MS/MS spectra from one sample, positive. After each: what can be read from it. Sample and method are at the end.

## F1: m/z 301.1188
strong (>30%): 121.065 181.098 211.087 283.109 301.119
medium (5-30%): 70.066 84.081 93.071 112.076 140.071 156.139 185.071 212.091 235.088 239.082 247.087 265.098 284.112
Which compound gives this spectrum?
Ion C16H17N2O4+, likely [M+H]+ of C16H16N2O4; structure open. Retention 7.5 min.
Candidates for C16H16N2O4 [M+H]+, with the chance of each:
  3,4,5-trihydroxy-1-(9H-pyrido[3,4-b]indol-1-yl)pentan-1-one, O=C(CC(O)C(O)CO)c1nccc2c1[nH]c1ccccc12 (13%)
  something else (87%)
Annotated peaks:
  301.119 = precursor
  283.109 = C16H15N2O3+ (loss of H2O)
  247.087 = C16H11N2O+ (loss of 3 H2O)
  239.082 = C14H11N2O2+ (loss of C2H6O2)
  235.088 = C15H11N2O+ (loss of CH6O3)
  211.087 = C13H11N2O+ (loss of C3H6O3)
  185.071 = C11H9N2O+
  181.098 = C9H13N2O2+
  140.071 = C7H10NO2+
  121.065 = C8H9O+
  112.076 = C6H10NO+
  93.071 = C7H9+
  84.081 = C5H10N+
  70.066 = C4H8N+

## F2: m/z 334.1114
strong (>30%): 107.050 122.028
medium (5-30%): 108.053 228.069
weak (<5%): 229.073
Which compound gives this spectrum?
Ion C17H20NO4S+, likely [M+H]+ of C17H19NO4S; structure open. Likely class: Carboxylic acids and derivatives. Retention 7.5 min.
Annotated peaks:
  228.069 = C10H14NO3S+
  122.028 = C3H8NO2S+
  107.050 = C7H7O+

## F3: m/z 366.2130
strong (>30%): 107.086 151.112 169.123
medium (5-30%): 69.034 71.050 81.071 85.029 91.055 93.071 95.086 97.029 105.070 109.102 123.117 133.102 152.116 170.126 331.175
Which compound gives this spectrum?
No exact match. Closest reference: 2-(hydroxymethyl)-6-(6-hydroxy-6-methyl-3-propan-2-ylcyclohex-3-en-1-yl)oxyoxane-3,4,5-triol, CC(C)C1=CCC(C)(O)C(OC2OC(CO)C(O)C(O)C2O)C1 ([M+NH4]+ 350.2173), shifted by +15.9949 (+O). So [M+NH4]+ of C16H28O8. Treat the relationship as a lead only. Retention 7.5 min.
Annotated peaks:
  169.123 = C10H17O2+
  151.112 = C10H15O+
  109.102 = C8H13+
  107.086 = C8H11+
  105.070 = C8H9+
  97.029 = C5H5O2+
  95.086 = C7H11+
  93.071 = C7H9+
  91.055 = C7H7+
  85.029 = C4H5O2+
  81.071 = C6H9+
  71.050 = C4H7O+
  69.034 = C4H5O+

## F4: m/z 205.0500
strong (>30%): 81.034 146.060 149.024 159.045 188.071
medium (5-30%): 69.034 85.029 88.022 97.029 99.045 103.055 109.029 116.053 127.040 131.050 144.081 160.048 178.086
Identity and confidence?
The ion is C11H9O4+. Retention 7.5 min.
Annotated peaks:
  159.045 = C10H7O2+ (loss of CH2O2)
  149.024 = C8H5O3+ (loss of C3H4O)
  131.050 = C9H7O+ (loss of C2H2O3)
  109.029 = C6H5O2+ (loss of C5H4O2)
  103.055 = C8H7+
  97.029 = C5H5O2+
  85.029 = C4H5O2+
  81.034 = C5H5O+
  69.034 = C4H5O+

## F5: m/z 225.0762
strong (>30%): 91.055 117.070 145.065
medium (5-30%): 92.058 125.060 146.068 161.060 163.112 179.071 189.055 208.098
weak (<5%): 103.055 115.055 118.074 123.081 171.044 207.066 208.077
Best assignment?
The ion is C11H13O5+. Retention 7.5 min.
Annotated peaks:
  189.055 = C11H9O3+ (loss of 2 H2O)
  179.071 = C10H11O3+ (loss of CH2O2)
  171.044 = C11H7O2+ (loss of 3 H2O)
  161.060 = C10H9O2+ (loss of CH2O2 + H2O)
  145.065 = C10H9O+ (loss of CH4O4)
  125.060 = C7H9O2+
  123.081 = C8H11O+
  117.070 = C9H9+
  115.055 = C9H7+
  103.055 = C8H7+
  91.055 = C7H7+

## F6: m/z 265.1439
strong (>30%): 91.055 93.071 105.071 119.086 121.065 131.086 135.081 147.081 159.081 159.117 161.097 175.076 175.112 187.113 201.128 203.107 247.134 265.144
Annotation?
The ion is C15H21O4+. Retention 7.5 min.
Annotated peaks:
  265.144 = precursor
  247.134 = C15H19O3+ (loss of H2O)
  203.107 = C13H15O2+ (loss of C2H6O2)
  201.128 = C14H17O+ (loss of CH2O2 + H2O)
  187.113 = C13H15O+ (loss of C2H6O3)
  175.112 = C12H15O+ (loss of C3H6O3)
  175.076 = C11H11O2+ (loss of C4H10O2)
  161.097 = C11H13O+
  159.117 = C12H15+
  159.081 = C11H11O+
  147.081 = C10H11O+
  135.081 = C9H11O+
  131.086 = C10H11+
  121.065 = C8H9O+
  119.086 = C9H11+
  105.071 = C8H9+
  93.071 = C7H9+
  91.055 = C7H7+

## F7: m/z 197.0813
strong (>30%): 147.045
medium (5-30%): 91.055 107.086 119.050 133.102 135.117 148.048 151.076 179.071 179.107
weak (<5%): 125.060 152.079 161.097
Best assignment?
Ion C10H13O4+, likely [M+H]+ of C10H12O4; structure open. Retention 7.5 min.
Annotated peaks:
  179.071 = C10H11O3+ (loss of H2O)
  151.076 = C9H11O2+ (loss of CH2O2)
  147.045 = C9H7O2+ (loss of CH6O2)
  119.050 = C8H7O+ (loss of C2H6O3)
  107.086 = C8H11+ (loss of C2H2O4)
  91.055 = C7H7+

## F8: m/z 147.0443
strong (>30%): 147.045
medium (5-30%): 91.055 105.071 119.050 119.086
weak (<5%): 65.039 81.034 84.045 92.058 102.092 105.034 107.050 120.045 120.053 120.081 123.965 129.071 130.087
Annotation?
The ion is C9H7O2+. Retention 7.5 min.
Annotated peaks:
  147.045 = precursor
  119.050 = C8H7O+ (loss of CO)
  105.034 = C7H5O+ (loss of C2H2O)
  91.055 = C7H7+ (loss of C2O2)
  81.034 = C5H5O+ (loss of C4H2O)
  65.039 = C5H5+ (loss of C4H2O2)

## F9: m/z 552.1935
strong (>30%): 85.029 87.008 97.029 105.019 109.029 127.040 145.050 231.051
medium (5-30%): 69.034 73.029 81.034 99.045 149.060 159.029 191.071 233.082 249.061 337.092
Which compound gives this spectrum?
The ion is C22H34NO15+. Retention 7.5 min.
Annotated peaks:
  249.061 = C9H13O8+
  233.082 = C13H13O4+
  231.051 = C9H11O7+
  191.071 = C11H11O3+
  159.029 = C6H7O5+
  149.060 = C9H9O2+
  145.050 = C6H9O4+
  127.040 = C6H7O3+
  109.029 = C6H5O2+
  105.019 = C3H5O4+
  99.045 = C5H7O2+
  97.029 = C5H5O2+
  87.008 = C3H3O3+
  85.029 = C4H5O2+
  81.034 = C5H5O+
  73.029 = C3H5O2+
  69.034 = C4H5O+

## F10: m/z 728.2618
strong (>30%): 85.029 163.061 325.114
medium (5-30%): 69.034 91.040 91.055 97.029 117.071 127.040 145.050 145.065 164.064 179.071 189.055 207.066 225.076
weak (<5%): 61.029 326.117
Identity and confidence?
The ion is C29H46NO20+. Likely class: Organooxygen compounds. Retention 7.5 min.
Annotated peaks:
  325.114 = C12H21O10+
  225.076 = C11H13O5+
  207.066 = C11H11O4+
  189.055 = C11H9O3+
  179.071 = C10H11O3+
  163.061 = C6H11O5+
  145.065 = C10H9O+
  145.050 = C6H9O4+
  127.040 = C6H7O3+
  117.071 = C9H9+
  97.029 = C5H5O2+
  91.055 = C7H7+
  91.040 = C3H7O3+
  85.029 = C4H5O2+
  69.034 = C4H5O+
  61.029 = C2H5O2+

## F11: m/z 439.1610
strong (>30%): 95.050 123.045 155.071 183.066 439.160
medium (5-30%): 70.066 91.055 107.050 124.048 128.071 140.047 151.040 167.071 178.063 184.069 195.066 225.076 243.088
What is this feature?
Ion C21H27O10+, likely [M+H]+ of C21H26O10; structure open. Retention 7.5 min.
Candidates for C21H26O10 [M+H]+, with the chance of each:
  COc1cc(C(O)C(CO)Oc2c(OC)cc(C(=O)CO)cc2OC)cc(OC)c1O (in silico) (19%)
  something else (81%)
Annotated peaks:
  439.160 = precursor
  243.088 = C11H15O6+
  225.076 = C11H13O5+
  195.066 = C10H11O4+
  183.066 = C9H11O4+
  167.071 = C9H11O3+
  155.071 = C8H11O3+
  151.040 = C8H7O3+
  140.047 = C7H8O3+•
  123.045 = C7H7O2+
  107.050 = C7H7O+
  95.050 = C6H7O+
  91.055 = C7H7+

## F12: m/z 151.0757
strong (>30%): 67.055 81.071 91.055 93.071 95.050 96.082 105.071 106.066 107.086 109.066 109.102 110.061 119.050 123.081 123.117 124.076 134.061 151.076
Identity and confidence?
The ion is C9H11O2+. Retention 7.6 min.
Annotated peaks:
  151.076 = precursor
  123.081 = C8H11O+ (loss of CO)
  119.050 = C8H7O+ (loss of CH4O)
  109.066 = C7H9O+ (loss of C2H2O)
  107.086 = C8H11+ (loss of CO2)
  105.071 = C8H9+ (loss of CH2O2)
  95.050 = C6H7O+ (loss of C3H4O)
  93.071 = C7H9+ (loss of C2H2O2)
  91.055 = C7H7+ (loss of C2H4O2)
  81.071 = C6H9+ (loss of C3H2O2)
  67.055 = C5H7+ (loss of C4H4O2)

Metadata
Species: Cyrtopodium glutiniferum
Mass spectrometer: Q Exactive Plus
Preparation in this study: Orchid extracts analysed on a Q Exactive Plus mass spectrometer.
Dataset: Cyrtopodium glutiniferum Atlantic Forest
Accession: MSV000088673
